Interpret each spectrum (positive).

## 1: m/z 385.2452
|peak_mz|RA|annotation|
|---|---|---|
|70.0663|37||
|71.0702|6||
|84.0469|10||
|86.0974|63|C5H12N+|
|87.1020|6||
|101.0713|6|C4H9N2O+|
|110.0716|57|C5H8N3+|
|111.0748|6||
|116.0709|84|C5H10NO2+|
|120.0817|7|C8H10N+|
|127.0871|6|C6H11N2O+|
|129.1027|100|C6H13N2O+|
|130.1057|7||
|143.1176|21|C7H15N2O+|
|155.0915|31||
|156.0765|10|C6H10N3O2+|
|157.0973|32|C7H13N2O2+|
|181.0953|6||
|183.1496|8|C10H19N2O+|
|207.1227|8|C9H19O5+|
|215.1402|55|C10H19N2O3+|
|216.1420|6||
|217.1290|5|C8H17N4O3+|
|229.1537|34||
|230.1572|9||
|235.1171|18||
|237.1260|7||
|248.1174|7||
|249.0991|13||
|251.1206|6||
|259.1339|18|C16H19O3+|
|266.1250|43||
|267.1279|6||
|315.1505|14||
|346.1530|7||
|363.1743|16||
C18H33N4O5+; most likely C18H32N4O5 as [M+H]+. No structure assigned. Estimated probability 0.95. tR 3.1 min.

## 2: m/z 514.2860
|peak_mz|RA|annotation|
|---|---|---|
|70.0665|8||
|72.0819|3||
|141.0668|1||
|155.0822|1||
|159.0766|15|C6H11N2O3+|
|160.0797|1||
|183.1489|4|C10H19N2O+|
|187.0715|16|C7H11N2O4+|
|188.0753|1||
|213.1228|1||
|215.1395|1||
|229.1548|100|C11H21N2O3+|
|230.1578|16||
|231.1593|1||
|286.1400|2||
Ion formula C23H40N5O8+; adduct and structure open. Estimated probability 0.99. tR 3.1 min.

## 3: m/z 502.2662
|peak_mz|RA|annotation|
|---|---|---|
|70.0662|20|C4H8N+|
|84.0816|14|C5H10N+|
|110.0720|22|C5H8N3+|
|116.0710|53|C5H10NO2+|
|120.0812|44|C8H10N+|
|129.1026|100|C6H13N2O+|
|130.1060|9||
|139.0870|10|C7H11N2O+|
|155.0920|14|C6H11N4O+|
|181.0975|14|C9H13N2O2+|
|191.0820|25|C10H11N2O2+|
|209.0920|9|C10H13N2O3+|
|217.1183|74|C9H17N2O4+|
|218.1217|10||
|222.1238|38|C11H16N3O2+|
|231.1494|14|C14H19N2O+|
|240.1343|86|C11H18N3O3+|
|241.1362|18||
|263.1392|43|C14H19N2O3+|
|266.1253|16|C11H16N5O3+|
|304.1655|24|C16H22N3O3+|
|314.1713|33|C14H24N3O5+|
|318.1562|10|C15H20N5O3+|
|346.1512|50|C16H20N5O4+|
|347.1542|11||
|359.2078|30|C19H27N4O3+|
|363.1779|50||
|364.1812|9||
|369.1919|51|C20H25N4O3+|
|370.1951|15||
|387.2027|89|C20H27N4O4+|
|388.2057|26||
|446.2143|25||
|474.2098|72||
|475.2122|23||
|502.2653|12|C25H36N5O6+ precursor|
C25H36N5O6+; most likely C25H35N5O6 as [M+H]+. No structure assigned. Estimated probability 0.99. tR 3.0 min.

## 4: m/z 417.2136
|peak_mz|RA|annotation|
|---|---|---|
|70.0665|14||
|116.0711|12|C5H10NO2+|
|120.0812|19|C8H10N+|
|121.0844|2||
|127.0870|100|C6H11N2O+|
|128.0897|8||
|155.0817|97|C7H11N2O2+|
|156.0847|8||
|217.1335|5|C13H17N2O+|
|245.1286|2||
|263.1389|5|C14H19N2O3+|
|274.1549|5|C15H20N3O2+|
|284.1393|1||
|302.1498|7|C16H20N3O3+|
|303.1522|1||
C21H29N4O5+; most likely C21H28N4O5 as [M+H]+. No structure assigned. Estimated probability 0.99. tR 3.0 min.
Structure candidates for C21H28N4O5 [M+H]+, most likely first: NCC(=O)N1CCCC1C(=O)NC(Cc1ccccc1)C(=O)N1CCCC1C(=O)O (in silico) (21%) | other (79%)

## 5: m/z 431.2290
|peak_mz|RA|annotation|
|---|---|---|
|70.0663|22||
|86.0977|2||
|98.0609|2||
|110.0727|2||
|116.0709|28|C5H10NO2+|
|117.0753|3||
|120.0813|58|C8H10N+|
|121.0843|6||
|126.0552|1||
|129.1015|2||
|139.0512|2||
|141.1026|99|C7H13N2O+|
|142.1060|10||
|157.0625|2||
|169.0973|100|C8H13N2O2+|
|169.1338|2||
|170.1007|10||
|173.1284|4||
|183.1505|2||
|187.0885|2||
|201.1236|2||
|217.1335|54|C13H17N2O+|
|218.1372|9||
|229.1532|3||
|245.1273|21||
|246.1327|4||
|247.1086|3||
|263.1379|27||
|264.1415|3||
|288.1292|2||
|288.1692|2||
|298.1536|2||
|316.1673|13|C19H24O4+•|
|317.1673|3||
|360.1909|8||
|431.2272|5|C22H31N4O5+ precursor|
C22H31N4O5+; most likely C22H30N4O5 as [M+H]+. No structure assigned. Likely class: Polypeptides. Estimated probability 1.00. tR 3.0 min.
Structure candidates for C22H30N4O5 [M+H]+, most likely first: CC(N)C(=O)N1CCCC1C(=O)NC(Cc1ccccc1)C(=O)N1CCCC1C(=O)O (in silico) (22%) | other (78%)

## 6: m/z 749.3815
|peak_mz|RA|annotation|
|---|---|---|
|194.1180|6|C11H16NO2+|
|197.1290|5||
|211.1443|5|C11H19N2O2+|
|229.1549|9|C11H21N2O3+|
|230.1391|10|C11H20NO4+|
|261.1601|18||
|289.1551|16||
|291.1705|16||
|309.1813|5|C16H25N2O4+|
|310.2126|6|C16H28N3O3+|
|319.1655|16||
|360.2288|6||
|366.2028|4||
|388.2232|27|C21H30N3O4+|
|389.2257|7||
|392.1917|13||
|418.2339|16|C22H32N3O5+|
|419.2380|4||
|425.2759|13||
|436.2449|7||
|471.2348|9||
|503.2865|100||
|504.2899|35||
|505.2922|6||
|533.2970|56||
|534.3001|20||
|551.3074|17||
|552.3110|7||
|569.3188|5||
|598.2986|6||
|713.3603|86|C32H48F3N8O7+|
|714.3633|41||
|715.3657|10||
|731.3704|18|C32H50F3N8O8+|
|732.3740|8||
|749.3806|22|C32H52F3N8O9+ precursor|
Formula only (level 4): C32H51F3N8O9, [M+H]+. tR 3.1 min.

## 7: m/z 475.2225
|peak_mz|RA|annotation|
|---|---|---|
|70.0664|16||
|71.0699|1||
|104.0534|4||
|126.0555|2||
|132.1022|1||
|153.0659|6|C7H9N2O2+|
|154.0500|2||
|159.0587|4|C6H11N2OS+|
|171.0766|36|C7H11N2O3+|
|172.0796|4||
|183.1496|6|C10H19N2O+|
|217.1336|1||
|219.0797|18|C8H15N2O3S+|
|220.0826|2||
|229.0642|1||
|229.1547|100|C11H21N2O3+|
|230.1577|15||
|231.1600|1||
|247.0750|2||
Ion formula C20H35N4O7S+; adduct and structure open. Estimated probability 1.00. tR 3.1 min.

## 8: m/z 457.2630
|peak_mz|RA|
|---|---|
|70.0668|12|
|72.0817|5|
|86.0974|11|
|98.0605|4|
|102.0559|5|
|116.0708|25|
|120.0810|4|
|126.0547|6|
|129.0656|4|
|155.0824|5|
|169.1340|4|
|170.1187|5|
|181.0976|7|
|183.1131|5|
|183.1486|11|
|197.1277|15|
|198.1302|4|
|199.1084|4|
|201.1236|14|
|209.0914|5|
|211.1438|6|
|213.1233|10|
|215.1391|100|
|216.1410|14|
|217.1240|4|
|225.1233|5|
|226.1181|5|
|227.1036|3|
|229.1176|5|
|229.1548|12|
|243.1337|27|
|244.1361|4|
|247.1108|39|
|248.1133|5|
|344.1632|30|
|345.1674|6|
Not annotated. tR 2.9 min.

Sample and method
Source: Homo sapiens
Instrument: maXis
Preparation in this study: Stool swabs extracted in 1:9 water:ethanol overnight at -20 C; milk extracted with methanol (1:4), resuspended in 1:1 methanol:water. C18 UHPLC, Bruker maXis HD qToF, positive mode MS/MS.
Clinical group: preterm infant
Material: milk feed
Method: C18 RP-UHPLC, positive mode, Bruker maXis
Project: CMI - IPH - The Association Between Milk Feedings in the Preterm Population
